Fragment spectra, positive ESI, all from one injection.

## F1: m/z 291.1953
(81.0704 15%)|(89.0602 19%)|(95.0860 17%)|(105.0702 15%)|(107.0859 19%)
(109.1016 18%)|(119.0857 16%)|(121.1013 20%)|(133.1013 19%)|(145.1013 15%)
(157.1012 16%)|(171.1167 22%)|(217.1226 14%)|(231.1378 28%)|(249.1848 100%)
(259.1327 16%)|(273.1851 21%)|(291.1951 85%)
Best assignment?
The ion is C18H27O3+. RT 607 s.
Assigned peaks: m/z 81.0704 C6H9+; m/z 95.0860 C7H11+ loss of C11H16O3; m/z 105.0702 C8H9+ loss of C10H18O3; m/z 107.0859 C8H11+ loss of C10H16O3; m/z 109.1016 C8H13+ loss of C10H14O3; m/z 119.0857 C9H11+ loss of C9H16O3; m/z 121.1013 C9H13+ loss of C9H14O3; m/z 157.1012 C12H13+ loss of C6H14O3; m/z 171.1167 C13H15+ loss of C5H12O3; m/z 217.1226 C14H17O2+ loss of C4H10O; m/z 231.1378 C15H19O2+ loss of C3H8O; m/z 249.1848 C16H25O2+ loss of C2H2O; m/z 273.1851 C18H25O2+ loss of H2O; m/z 291.1951 C18H27O3+ precursor

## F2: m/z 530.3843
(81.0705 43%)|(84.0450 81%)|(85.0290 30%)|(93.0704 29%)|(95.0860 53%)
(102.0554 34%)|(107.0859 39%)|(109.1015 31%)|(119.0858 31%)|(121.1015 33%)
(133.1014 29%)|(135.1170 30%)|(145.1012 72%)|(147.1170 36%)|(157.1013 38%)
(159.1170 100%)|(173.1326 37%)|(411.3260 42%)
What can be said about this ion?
The ion is C32H52NO5+. RT 613 s.
Assigned peaks: m/z 81.0705 C6H9+; m/z 84.0450 C4H6NO+; m/z 85.0290 C4H5O2+; m/z 93.0704 C7H9+; m/z 95.0860 C7H11+; m/z 102.0554 C4H8NO2+; m/z 107.0859 C8H11+; m/z 109.1015 C8H13+; m/z 119.0858 C9H11+; m/z 121.1015 C9H13+; m/z 135.1170 C10H15+; m/z 147.1170 C11H15+; m/z 157.1013 C12H13+; m/z 159.1170 C12H15+; m/z 173.1326 C13H17+; m/z 411.3260 C28H43O2+ loss of C4H9NO3

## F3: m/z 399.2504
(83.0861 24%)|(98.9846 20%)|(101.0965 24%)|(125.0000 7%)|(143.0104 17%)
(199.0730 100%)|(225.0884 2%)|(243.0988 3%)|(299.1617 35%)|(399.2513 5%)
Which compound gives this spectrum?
Putatively Tri(butoxyethyl)phosphate (C18H39O7P, [M+H]+): CCCCOCCOP(=O)(OCCOCCCC)OCCOCCCC. Class: Organic phosphoric acids and derivatives. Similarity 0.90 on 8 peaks. RT 624 s.
Assigned peaks: m/z 83.0861 C6H11+; m/z 98.9846 H4O4P+; m/z 101.0965 C6H13O+ from *CCOCCCC; m/z 125.0000 C2H6O4P+; m/z 143.0104 C2H8O5P+; m/z 199.0730 C6H16O5P+; m/z 225.0884 C8H18O5P+ loss of C10H22O2; m/z 399.2513 C18H40O7P+ precursor

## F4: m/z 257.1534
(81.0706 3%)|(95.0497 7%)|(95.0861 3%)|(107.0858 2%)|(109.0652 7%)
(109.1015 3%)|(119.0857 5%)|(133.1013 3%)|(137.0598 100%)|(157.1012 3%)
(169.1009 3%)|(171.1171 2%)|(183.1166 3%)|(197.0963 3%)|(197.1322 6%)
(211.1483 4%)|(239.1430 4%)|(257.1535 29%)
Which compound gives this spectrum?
The ion is C17H21O2+. RT 616 s.
Assigned peaks: m/z 95.0497 C6H7O+ loss of C11H14O; m/z 109.0652 C7H9O+ loss of C10H12O; m/z 119.0857 C9H11+ loss of C8H10O2; m/z 137.0598 C8H9O2+ loss of C9H12; m/z 197.1322 C15H17+ loss of C2H4O2; m/z 211.1483 C16H19+ loss of CH2O2; m/z 239.1430 C17H19O+ loss of H2O; m/z 257.1535 C17H21O2+ precursor

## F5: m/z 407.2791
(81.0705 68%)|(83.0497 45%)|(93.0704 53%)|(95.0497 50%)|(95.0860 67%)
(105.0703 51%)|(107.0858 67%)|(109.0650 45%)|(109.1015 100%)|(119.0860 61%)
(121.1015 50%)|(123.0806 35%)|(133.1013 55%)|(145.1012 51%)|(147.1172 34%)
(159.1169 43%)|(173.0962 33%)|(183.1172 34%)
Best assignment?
Likely formula C24H38O5 ([M+H]+, ion C24H39O5+). RT 614 s.
Assigned peaks: m/z 81.0705 C6H9+; m/z 83.0497 C5H7O+; m/z 93.0704 C7H9+; m/z 95.0497 C6H7O+; m/z 95.0860 C7H11+; m/z 105.0703 C8H9+; m/z 107.0858 C8H11+; m/z 109.0650 C7H9O+; m/z 109.1015 C8H13+; m/z 119.0860 C9H11+; m/z 121.1015 C9H13+; m/z 123.0806 C8H11O+; m/z 147.1172 C11H15+; m/z 159.1169 C12H15+; m/z 173.0962 C12H13O+; m/z 183.1172 C14H15+

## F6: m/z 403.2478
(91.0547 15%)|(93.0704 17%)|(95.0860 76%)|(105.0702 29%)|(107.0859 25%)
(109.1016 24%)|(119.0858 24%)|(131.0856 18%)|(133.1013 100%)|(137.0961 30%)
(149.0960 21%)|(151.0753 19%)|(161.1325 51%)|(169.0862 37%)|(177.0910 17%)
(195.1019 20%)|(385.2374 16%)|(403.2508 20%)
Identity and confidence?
The ion is C24H35O5+. RT 629 s.
Assigned peaks: m/z 91.0547 C7H7+; m/z 93.0704 C7H9+; m/z 95.0860 C7H11+; m/z 105.0702 C8H9+; m/z 107.0859 C8H11+; m/z 109.1016 C8H13+; m/z 119.0858 C9H11+; m/z 131.0856 C10H11+; m/z 137.0961 C9H13O+; m/z 149.0960 C10H13O+; m/z 151.0753 C9H11O2+; m/z 161.1325 C12H17+; m/z 169.0862 C9H13O3+; m/z 177.0910 C11H13O2+; m/z 195.1019 C11H15O3+; m/z 385.2374 C24H33O4+ loss of H2O; m/z 403.2508 C24H35O5+ precursor

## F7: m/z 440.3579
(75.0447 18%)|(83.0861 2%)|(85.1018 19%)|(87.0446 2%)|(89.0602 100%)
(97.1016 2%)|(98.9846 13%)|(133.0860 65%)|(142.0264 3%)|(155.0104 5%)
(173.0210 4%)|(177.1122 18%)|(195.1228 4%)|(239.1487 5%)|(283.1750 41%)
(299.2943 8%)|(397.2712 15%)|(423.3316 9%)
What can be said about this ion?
Likely formula C22H46O7 ([M+NH4]+, ion C22H50NO7+). Likely class: Organooxygen compounds. RT 619 s.
Assigned peaks: m/z 75.0447 C3H7O2+; m/z 85.1018 C6H13+; m/z 89.0602 C4H9O2+; m/z 177.1122 C8H17O4+; m/z 195.1228 C8H19O5+; m/z 239.1487 C10H23O6+; m/z 299.2943 C19H39O2+ loss of C3H11NO5; m/z 423.3316 C22H47O7+ loss of NH3
Structure candidates for C22H46O7 [M+NH4]+, most likely first: CCCCCCCCCCOCCOCCOCCOCCOCCOCCO: 0.45; CC(C)CCCCCCCOCCOCCOCCOCCOCCOCCO: 0.06; not listed: 0.49

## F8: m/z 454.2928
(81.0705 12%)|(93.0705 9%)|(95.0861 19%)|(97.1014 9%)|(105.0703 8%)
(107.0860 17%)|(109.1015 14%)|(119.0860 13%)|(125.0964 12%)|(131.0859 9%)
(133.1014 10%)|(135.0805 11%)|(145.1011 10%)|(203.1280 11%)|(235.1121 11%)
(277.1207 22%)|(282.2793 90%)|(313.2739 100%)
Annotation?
Fragments are those of a lysophosphatidylethanolamine. Mass fits LPE 16:0, C21H44NO7P, as [M+H]+. RT 607 s.
Assigned peaks: m/z 81.0705 C6H9+; m/z 93.0705 C7H9+; m/z 95.0861 C7H11+; m/z 97.1014 C7H13+; m/z 105.0703 C8H9+; m/z 107.0860 C8H11+; m/z 109.1015 C8H13+; m/z 119.0860 C9H11+; m/z 125.0964 C8H13O+; m/z 131.0859 C10H11+; m/z 135.0805 C9H11O+; m/z 203.1280 C10H19O4+; m/z 282.2793 C18H36NO+ loss of C3H9O6P; m/z 313.2739 C19H37O3+ loss of C2H8NO4P

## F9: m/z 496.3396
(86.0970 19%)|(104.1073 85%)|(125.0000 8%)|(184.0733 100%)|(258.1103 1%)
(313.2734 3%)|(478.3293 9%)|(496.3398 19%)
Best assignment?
lysophosphatidylcholine; LPC 16:0; C24H50NO7P; [M+H]+. RT 615 s.
Assigned peaks: m/z 86.0970 C5H12N+; m/z 104.1073 C5H14NO+; m/z 125.0000 C2H6O4P+; m/z 184.0733 C5H15NO4P+; m/z 478.3293 C24H49NO6P+ loss of H2O; m/z 496.3398 C24H51NO7P+ precursor

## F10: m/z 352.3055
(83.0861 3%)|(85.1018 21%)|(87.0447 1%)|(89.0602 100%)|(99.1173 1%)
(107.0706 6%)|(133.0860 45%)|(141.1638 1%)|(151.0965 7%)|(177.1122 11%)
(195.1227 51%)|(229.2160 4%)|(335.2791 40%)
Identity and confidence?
Likely formula C18H38O5 ([M+NH4]+, ion C18H42NO5+). Likely class: Organooxygen compounds. RT 621 s.
Assigned peaks: m/z 85.1018 C6H13+; m/z 107.0706 C4H11O3+; m/z 151.0965 C6H15O4+; m/z 195.1227 C8H19O5+ loss of C10H23N; m/z 335.2791 C18H39O5+ loss of NH3
Structure candidates for C18H38O5 [M+NH4]+, most likely first: 2-[2-[2-(2-decoxyethoxy)ethoxy]ethoxy]ethanol, CCCCCCCCCCOCCOCCOCCOCCO: 0.37; 2-[2-[2-[2-(8-methylnonoxy)ethoxy]ethoxy]ethoxy]ethanol, CC(C)CCCCCCCOCCOCCOCCOCCO: 0.05; not listed: 0.58

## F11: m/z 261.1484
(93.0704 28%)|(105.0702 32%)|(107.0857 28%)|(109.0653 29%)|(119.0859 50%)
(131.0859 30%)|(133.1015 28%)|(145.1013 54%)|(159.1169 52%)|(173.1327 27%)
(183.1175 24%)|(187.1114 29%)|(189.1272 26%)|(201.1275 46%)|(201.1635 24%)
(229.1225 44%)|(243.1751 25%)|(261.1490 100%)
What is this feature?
The ion is C16H21O3+. RT 610 s.
Assigned peaks: m/z 93.0704 C7H9+ loss of C9H12O3; m/z 105.0702 C8H9+ loss of C8H12O3; m/z 107.0857 C8H11+ loss of C8H10O3; m/z 109.0653 C7H9O+ loss of C9H12O2; m/z 119.0859 C9H11+ loss of C7H10O3; m/z 131.0859 C10H11+ loss of C6H10O3; m/z 159.1169 C12H15+ loss of C4H6O3; m/z 173.1327 C13H17+ loss of C3H4O3; m/z 183.1175 C14H15+ loss of C2H6O3; m/z 187.1114 C13H15O+ loss of C3H6O2; m/z 189.1272 C13H17O+ loss of C3H4O2; m/z 201.1275 C14H17O+ loss of C2H4O2; m/z 229.1225 C15H17O2+ loss of CH4O; m/z 261.1490 C16H21O3+ precursor

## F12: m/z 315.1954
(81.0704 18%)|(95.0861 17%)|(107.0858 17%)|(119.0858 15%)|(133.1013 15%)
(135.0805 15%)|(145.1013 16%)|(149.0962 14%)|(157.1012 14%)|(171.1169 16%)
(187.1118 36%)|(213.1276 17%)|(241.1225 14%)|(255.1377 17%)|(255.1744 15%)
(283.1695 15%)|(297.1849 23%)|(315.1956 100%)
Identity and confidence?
The ion is C20H27O3+. RT 609 s.
Assigned peaks: m/z 81.0704 C6H9+; m/z 95.0861 C7H11+; m/z 107.0858 C8H11+; m/z 119.0858 C9H11+ loss of C11H16O3; m/z 135.0805 C9H11O+ loss of C11H16O2; m/z 149.0962 C10H13O+ loss of C10H14O2; m/z 157.1012 C12H13+ loss of C8H14O3; m/z 171.1169 C13H15+ loss of C7H12O3; m/z 187.1118 C13H15O+ loss of C7H12O2; m/z 213.1276 C15H17O+ loss of C5H10O2; m/z 241.1225 C16H17O2+ loss of C4H10O; m/z 255.1744 C18H23O+ loss of C2H4O2; m/z 283.1695 C19H23O2+ loss of CH4O; m/z 297.1849 C20H25O2+ loss of H2O; m/z 315.1956 C20H27O3+ precursor
Structure candidates for C20H26O3 [M+H]+, most likely first: 4-Oxoretinoic acid, CC(C=CC1=C(C)C(=O)CCC1(C)C)=CC=CC(C)=CC(=O)O: 0.16; not listed: 0.84

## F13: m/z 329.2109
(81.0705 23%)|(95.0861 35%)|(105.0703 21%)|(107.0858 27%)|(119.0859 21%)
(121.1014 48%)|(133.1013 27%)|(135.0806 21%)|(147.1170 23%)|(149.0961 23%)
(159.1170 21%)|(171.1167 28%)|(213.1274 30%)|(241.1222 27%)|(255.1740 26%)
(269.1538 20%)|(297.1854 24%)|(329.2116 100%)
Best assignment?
The ion is C21H29O3+. RT 623 s.
Assigned peaks: m/z 81.0705 C6H9+; m/z 95.0861 C7H11+; m/z 105.0703 C8H9+; m/z 107.0858 C8H11+; m/z 119.0859 C9H11+; m/z 121.1014 C9H13+; m/z 135.0806 C9H11O+ loss of C12H18O2; m/z 147.1170 C11H15+ loss of C10H14O3; m/z 149.0961 C10H13O+ loss of C11H16O2; m/z 159.1170 C12H15+ loss of C9H14O3; m/z 171.1167 C13H15+ loss of C8H14O3; m/z 213.1274 C15H17O+ loss of C6H12O2; m/z 241.1222 C16H17O2+ loss of C5H12O; m/z 269.1538 C18H21O2+ loss of C3H8O; m/z 297.1854 C20H25O2+ loss of CH4O; m/z 329.2116 C21H29O3+ precursor

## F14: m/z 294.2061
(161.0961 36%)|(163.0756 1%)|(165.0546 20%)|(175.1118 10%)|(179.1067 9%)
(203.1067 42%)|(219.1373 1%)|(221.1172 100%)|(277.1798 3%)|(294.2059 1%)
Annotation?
The ion is C17H28NO3+. Likely class: Benzene and substituted derivatives. RT 621 s.
Assigned peaks: m/z 161.0961 C11H13O+ loss of C6H15NO2; m/z 165.0546 C9H9O3+ loss of C8H19N; m/z 175.1118 C12H15O+ loss of C5H13NO2; m/z 179.1067 C11H15O2+ loss of C6H13NO; m/z 221.1172 C13H17O3+ loss of C4H11N; m/z 294.2059 C17H28NO3+ precursor

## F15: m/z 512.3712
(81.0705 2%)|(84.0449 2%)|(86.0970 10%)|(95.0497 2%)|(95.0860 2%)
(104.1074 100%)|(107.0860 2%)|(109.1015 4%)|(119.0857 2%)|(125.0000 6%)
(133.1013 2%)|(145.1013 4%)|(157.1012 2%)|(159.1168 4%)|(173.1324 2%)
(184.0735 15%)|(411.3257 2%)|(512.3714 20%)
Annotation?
The ion is C25H55NO7P+. Likely class: Glycerophospholipids. RT 612 s.
Assigned peaks: m/z 86.0970 C5H12N+; m/z 104.1074 C5H14NO+; m/z 125.0000 C2H6O4P+; m/z 184.0735 C5H15NO4P+; m/z 512.3714 C25H55NO7P+ precursor

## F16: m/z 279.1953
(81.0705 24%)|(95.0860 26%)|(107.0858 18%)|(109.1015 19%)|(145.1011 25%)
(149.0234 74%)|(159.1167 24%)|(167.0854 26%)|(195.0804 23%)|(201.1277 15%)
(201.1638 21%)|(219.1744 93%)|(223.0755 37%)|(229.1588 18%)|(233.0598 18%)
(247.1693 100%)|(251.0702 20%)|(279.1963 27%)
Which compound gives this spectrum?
The ion is C17H27O3+. RT 616 s.
Assigned peaks: m/z 81.0705 C6H9+ loss of C11H18O3; m/z 95.0860 C7H11+ loss of C10H16O3; m/z 107.0858 C8H11+ loss of C9H16O3; m/z 109.1015 C8H13+ loss of C9H14O3; m/z 159.1167 C12H15+ loss of C5H12O3; m/z 201.1277 C14H17O+ loss of C3H10O2; m/z 201.1638 C15H21+ loss of C2H6O3; m/z 219.1744 C15H23O+ loss of C2H4O2; m/z 229.1588 C16H21O+ loss of CH6O2; m/z 247.1693 C16H23O2+ loss of CH4O; m/z 279.1963 C17H27O3+ precursor

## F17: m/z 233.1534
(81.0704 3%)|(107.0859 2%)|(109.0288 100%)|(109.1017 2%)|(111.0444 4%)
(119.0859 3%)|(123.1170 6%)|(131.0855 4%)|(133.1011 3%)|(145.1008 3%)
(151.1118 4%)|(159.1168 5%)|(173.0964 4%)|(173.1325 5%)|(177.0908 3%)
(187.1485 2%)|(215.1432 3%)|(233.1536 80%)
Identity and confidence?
The ion is C15H21O2+. RT 628 s.
Assigned peaks: m/z 109.0288 C6H5O2+ loss of C9H16; m/z 123.1170 C9H15+ loss of C6H6O2; m/z 159.1168 C12H15+ loss of C3H6O2; m/z 173.1325 C13H17+ loss of C2H4O2; m/z 233.1536 C15H21O2+ precursor

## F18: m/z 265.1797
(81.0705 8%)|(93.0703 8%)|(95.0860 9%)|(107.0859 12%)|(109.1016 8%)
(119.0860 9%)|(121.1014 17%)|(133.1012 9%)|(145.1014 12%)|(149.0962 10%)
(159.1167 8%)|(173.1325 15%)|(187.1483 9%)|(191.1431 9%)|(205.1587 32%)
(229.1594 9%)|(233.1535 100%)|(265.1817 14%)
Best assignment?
Likely formula C16H24O3 ([M+H]+, ion C16H25O3+). RT 612 s.
Assigned peaks: m/z 81.0705 C6H9+ loss of C10H16O3; m/z 93.0703 C7H9+ loss of C9H16O3; m/z 95.0860 C7H11+ loss of C9H14O3; m/z 107.0859 C8H11+ loss of C8H14O3; m/z 109.1016 C8H13+ loss of C8H12O3; m/z 119.0860 C9H11+ loss of C7H14O3; m/z 121.1014 C9H13+ loss of C7H12O3; m/z 149.0962 C10H13O+ loss of C6H12O2; m/z 159.1167 C12H15+ loss of C4H10O3; m/z 173.1325 C13H17+ loss of C3H8O3; m/z 187.1483 C14H19+ loss of C2H6O3; m/z 191.1431 C13H19O+ loss of C3H6O2; m/z 205.1587 C14H21O+ loss of C2H4O2; m/z 229.1594 C16H21O+ loss of 2 H2O; m/z 233.1535 C15H21O2+ loss of CH4O; m/z 265.1817 C16H25O3+ precursor

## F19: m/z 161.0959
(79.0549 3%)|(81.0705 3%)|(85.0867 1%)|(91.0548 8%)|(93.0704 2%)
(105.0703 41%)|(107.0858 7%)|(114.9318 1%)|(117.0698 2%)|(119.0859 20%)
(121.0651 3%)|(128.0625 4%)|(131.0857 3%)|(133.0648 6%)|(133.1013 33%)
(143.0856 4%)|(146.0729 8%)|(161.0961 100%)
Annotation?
The ion is C11H13O+. RT 622 s.
Assigned peaks: m/z 79.0549 C6H7+ loss of C5H6O; m/z 81.0705 C6H9+ loss of C5H4O; m/z 91.0548 C7H7+ loss of C4H6O; m/z 93.0704 C7H9+ loss of C4H4O; m/z 105.0703 C8H9+ loss of C3H4O; m/z 107.0858 C8H11+ loss of C3H2O; m/z 117.0698 C9H9+ loss of C2H4O; m/z 119.0859 C9H11+ loss of C2H2O; m/z 121.0651 C8H9O+ loss of C3H4; m/z 131.0857 C10H11+ loss of CH2O; m/z 133.0648 C9H9O+ loss of C2H4; m/z 143.0856 C11H11+ loss of H2O; m/z 146.0729 C10H10O+•; m/z 161.0961 C11H13O+ precursor

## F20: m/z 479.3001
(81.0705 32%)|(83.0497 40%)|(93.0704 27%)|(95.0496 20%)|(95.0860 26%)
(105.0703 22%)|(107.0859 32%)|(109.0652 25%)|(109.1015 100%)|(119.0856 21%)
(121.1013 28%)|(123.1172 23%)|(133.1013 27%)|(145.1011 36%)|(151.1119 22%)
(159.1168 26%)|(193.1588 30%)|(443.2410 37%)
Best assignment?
The ion is C27H43O7+. RT 617 s.
Assigned peaks: m/z 81.0705 C6H9+; m/z 83.0497 C5H7O+; m/z 93.0704 C7H9+; m/z 95.0496 C6H7O+; m/z 95.0860 C7H11+; m/z 105.0703 C8H9+; m/z 107.0859 C8H11+; m/z 109.0652 C7H9O+; m/z 109.1015 C8H13+; m/z 119.0856 C9H11+; m/z 121.1013 C9H13+; m/z 123.1172 C9H15+; m/z 151.1119 C10H15O+; m/z 159.1168 C12H15+; m/z 193.1588 C13H21O+

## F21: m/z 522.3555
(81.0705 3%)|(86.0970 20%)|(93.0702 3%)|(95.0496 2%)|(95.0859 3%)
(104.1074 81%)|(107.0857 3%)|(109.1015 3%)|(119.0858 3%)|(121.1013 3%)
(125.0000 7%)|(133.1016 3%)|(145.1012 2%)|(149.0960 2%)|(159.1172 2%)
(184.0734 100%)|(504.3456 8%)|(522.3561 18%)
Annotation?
LPC 18:1, C26H52NO7P, [M+H]+; lysophosphatidylcholine by its class-specific fragments. Double-bond position and branching are not determined. RT 623 s.
Assigned peaks: m/z 86.0970 C5H12N+; m/z 104.1074 C5H14NO+; m/z 125.0000 C2H6O4P+; m/z 184.0734 C5H15NO4P+; m/z 504.3456 C26H51NO6P+ loss of H2O; m/z 522.3561 C26H53NO7P+ precursor

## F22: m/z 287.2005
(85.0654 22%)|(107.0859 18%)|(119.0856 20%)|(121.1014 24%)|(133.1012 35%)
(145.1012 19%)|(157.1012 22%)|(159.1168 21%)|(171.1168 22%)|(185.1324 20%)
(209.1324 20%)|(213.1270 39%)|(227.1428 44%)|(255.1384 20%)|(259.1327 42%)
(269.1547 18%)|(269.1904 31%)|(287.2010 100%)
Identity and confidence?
The ion is C19H27O2+. RT 614 s.
Assigned peaks: m/z 85.0654 C5H9O+; m/z 107.0859 C8H11+ loss of C11H16O2; m/z 119.0856 C9H11+ loss of C10H16O2; m/z 121.1014 C9H13+ loss of C10H14O2; m/z 157.1012 C12H13+ loss of C7H14O2; m/z 159.1168 C12H15+ loss of C7H12O2; m/z 171.1168 C13H15+ loss of C6H12O2; m/z 185.1324 C14H17+ loss of C5H10O2; m/z 209.1324 C16H17+ loss of C3H10O2; m/z 227.1428 C16H19O+ loss of C3H8O; m/z 269.1904 C19H25O+ loss of H2O; m/z 287.2010 C19H27O2+ precursor

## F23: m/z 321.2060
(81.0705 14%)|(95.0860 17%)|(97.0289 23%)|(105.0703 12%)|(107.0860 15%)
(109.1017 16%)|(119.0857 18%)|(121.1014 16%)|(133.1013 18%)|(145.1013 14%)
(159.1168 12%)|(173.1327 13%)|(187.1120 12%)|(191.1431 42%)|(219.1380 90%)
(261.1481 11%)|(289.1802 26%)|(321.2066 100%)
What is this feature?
The ion is C19H29O4+. RT 609 s.
Assigned peaks: m/z 81.0705 C6H9+; m/z 95.0860 C7H11+; m/z 97.0289 C5H5O2+; m/z 105.0703 C8H9+; m/z 107.0860 C8H11+; m/z 109.1017 C8H13+; m/z 119.0857 C9H11+; m/z 121.1014 C9H13+; m/z 159.1168 C12H15+ loss of C7H14O4; m/z 173.1327 C13H17+ loss of C6H12O4; m/z 187.1120 C13H15O+ loss of C6H14O3; m/z 191.1431 C13H19O+ loss of C6H10O3; m/z 219.1380 C14H19O2+ loss of C5H10O2; m/z 289.1802 C18H25O3+ loss of CH4O; m/z 321.2066 C19H29O4+ precursor

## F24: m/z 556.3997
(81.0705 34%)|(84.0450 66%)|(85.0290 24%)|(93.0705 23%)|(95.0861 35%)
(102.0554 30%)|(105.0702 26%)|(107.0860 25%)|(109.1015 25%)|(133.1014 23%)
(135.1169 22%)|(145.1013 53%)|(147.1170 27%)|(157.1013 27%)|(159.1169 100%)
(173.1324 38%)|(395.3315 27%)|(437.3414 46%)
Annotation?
The ion is C34H54NO5+. RT 627 s.
Assigned peaks: m/z 81.0705 C6H9+; m/z 84.0450 C4H6NO+; m/z 85.0290 C4H5O2+; m/z 93.0705 C7H9+; m/z 95.0861 C7H11+; m/z 102.0554 C4H8NO2+; m/z 105.0702 C8H9+; m/z 107.0860 C8H11+; m/z 109.1015 C8H13+; m/z 135.1169 C10H15+; m/z 147.1170 C11H15+; m/z 157.1013 C12H13+; m/z 159.1169 C12H15+; m/z 173.1324 C13H17+; m/z 395.3315 C28H43O+ loss of C6H11NO4; m/z 437.3414 C30H45O2+ loss of C4H9NO3

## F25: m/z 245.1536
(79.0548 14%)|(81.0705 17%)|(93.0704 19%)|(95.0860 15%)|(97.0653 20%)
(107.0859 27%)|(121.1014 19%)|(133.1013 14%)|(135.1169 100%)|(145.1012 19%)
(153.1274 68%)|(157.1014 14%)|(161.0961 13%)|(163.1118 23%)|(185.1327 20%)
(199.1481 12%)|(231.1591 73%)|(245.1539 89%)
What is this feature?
The ion is C16H21O2+. RT 608 s.
Assigned peaks: m/z 79.0548 C6H7+ loss of C10H14O2; m/z 81.0705 C6H9+ loss of C10H12O2; m/z 93.0704 C7H9+ loss of C9H12O2; m/z 95.0860 C7H11+ loss of C9H10O2; m/z 97.0653 C6H9O+ loss of C10H12O; m/z 107.0859 C8H11+ loss of C8H10O2; m/z 121.1014 C9H13+ loss of C7H8O2; m/z 135.1169 C10H15+ loss of C6H6O2; m/z 153.1274 C10H17O+ loss of C6H4O; m/z 157.1014 C12H13+ loss of C4H8O2; m/z 161.0961 C11H13O+ loss of C5H8O; m/z 163.1118 C11H15O+ loss of C5H6O; m/z 185.1327 C14H17+ loss of C2H4O2; m/z 199.1481 C15H19+ loss of CH2O2; m/z 245.1539 C16H21O2+ precursor

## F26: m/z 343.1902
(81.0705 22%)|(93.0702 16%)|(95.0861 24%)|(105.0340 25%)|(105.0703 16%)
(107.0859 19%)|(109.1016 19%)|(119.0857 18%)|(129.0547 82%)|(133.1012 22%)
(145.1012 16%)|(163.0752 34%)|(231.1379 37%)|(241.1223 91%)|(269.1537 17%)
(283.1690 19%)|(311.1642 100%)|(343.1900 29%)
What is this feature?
The ion is C21H27O4+. RT 629 s.
Assigned peaks: m/z 81.0705 C6H9+; m/z 93.0702 C7H9+; m/z 95.0861 C7H11+; m/z 105.0340 C7H5O+; m/z 105.0703 C8H9+; m/z 107.0859 C8H11+; m/z 109.1016 C8H13+; m/z 119.0857 C9H11+; m/z 129.0547 C6H9O3+; m/z 163.0752 C10H11O2+ loss of C11H16O2; m/z 231.1379 C15H19O2+ loss of C6H8O2; m/z 241.1223 C16H17O2+ loss of C5H10O2; m/z 269.1537 C18H21O2+ loss of C3H6O2; m/z 311.1642 C20H23O3+ loss of CH4O; m/z 343.1900 C21H27O4+ precursor

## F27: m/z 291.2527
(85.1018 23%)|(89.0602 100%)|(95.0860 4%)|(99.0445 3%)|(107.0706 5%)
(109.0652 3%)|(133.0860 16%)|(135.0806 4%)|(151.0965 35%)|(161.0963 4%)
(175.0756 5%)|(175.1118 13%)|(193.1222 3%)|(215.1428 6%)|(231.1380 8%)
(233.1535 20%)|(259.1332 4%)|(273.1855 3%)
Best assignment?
Likely formula C16H34O4 ([M+H]+, ion C16H35O4+). Likely class: Organooxygen compounds. RT 620 s.
Assigned peaks: m/z 85.1018 C6H13+; m/z 107.0706 C4H11O3+ loss of C12H24O; m/z 151.0965 C6H15O4+ loss of C10H20
Structure candidates for C16H34O4 [M+H]+, most likely first: 2-[2-(2-decoxyethoxy)ethoxy]ethanol, CCCCCCCCCCOCCOCCOCCO: 0.30; 2-[2-[2-(8-methylnonoxy)ethoxy]ethoxy]ethanol, CC(C)CCCCCCCOCCOCCOCCO: 0.16; 2-[2-[2-(7-methylnonoxy)ethoxy]ethoxy]ethanol, CCC(C)CCCCCCOCCOCCOCCO: 0.06; 2-[2-[2-(3-methylnonoxy)ethoxy]ethoxy]ethanol, CCCCCCC(C)CCOCCOCCOCCO: 0.06; not listed: 0.42

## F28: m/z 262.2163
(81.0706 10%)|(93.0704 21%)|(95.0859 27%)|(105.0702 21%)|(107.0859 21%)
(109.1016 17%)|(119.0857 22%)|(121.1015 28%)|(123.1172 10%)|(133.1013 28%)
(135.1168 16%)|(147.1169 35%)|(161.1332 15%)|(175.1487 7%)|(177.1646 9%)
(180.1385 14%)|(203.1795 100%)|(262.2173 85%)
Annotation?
The ion is C17H28NO+. RT 615 s.
Assigned peaks: m/z 81.0706 C6H9+ loss of C11H19NO; m/z 93.0704 C7H9+ loss of C10H19NO; m/z 95.0859 C7H11+ loss of C10H17NO; m/z 105.0702 C8H9+ loss of C9H19NO; m/z 107.0859 C8H11+ loss of C9H17NO; m/z 109.1016 C8H13+ loss of C9H15NO; m/z 119.0857 C9H11+ loss of C8H17NO; m/z 121.1015 C9H13+ loss of C8H15NO; m/z 123.1172 C9H15+ loss of C8H13NO; m/z 135.1168 C10H15+ loss of C7H13NO; m/z 147.1169 C11H15+ loss of C6H13NO; m/z 161.1332 C12H17+ loss of C5H11NO; m/z 175.1487 C13H19+ loss of C4H9NO; m/z 177.1646 C13H21+ loss of C4H7NO; m/z 180.1385 C11H18NO+ loss of C6H10; m/z 203.1795 C15H23+ loss of C2H5NO; m/z 262.2173 C17H28NO+ precursor

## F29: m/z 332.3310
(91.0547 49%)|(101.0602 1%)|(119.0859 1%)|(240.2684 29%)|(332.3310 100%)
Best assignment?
Benzyl-dimethyl-tetradecylammonium, CCCCCCCCCCCCCC[N+](C)(C)Cc1ccccc1 or a close isomer (C23H42N, [M]+). Likely class: Benzene and substituted derivatives. RT 626 s.
Assigned peaks: m/z 91.0547 C7H7+; m/z 240.2684 C16H34N+ loss of C7H8; m/z 332.3310 C23H42N+ precursor
Structure candidates for C23H42N [M]+, most likely first: Benzyl-dimethyl-tetradecylammonium, CCCCCCCCCCCCCC[N+](C)(C)Cc1ccccc1: 0.95; not listed: 0.05

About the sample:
Source given for the study: environmental samples
MS platform: Q Exactive
Preparation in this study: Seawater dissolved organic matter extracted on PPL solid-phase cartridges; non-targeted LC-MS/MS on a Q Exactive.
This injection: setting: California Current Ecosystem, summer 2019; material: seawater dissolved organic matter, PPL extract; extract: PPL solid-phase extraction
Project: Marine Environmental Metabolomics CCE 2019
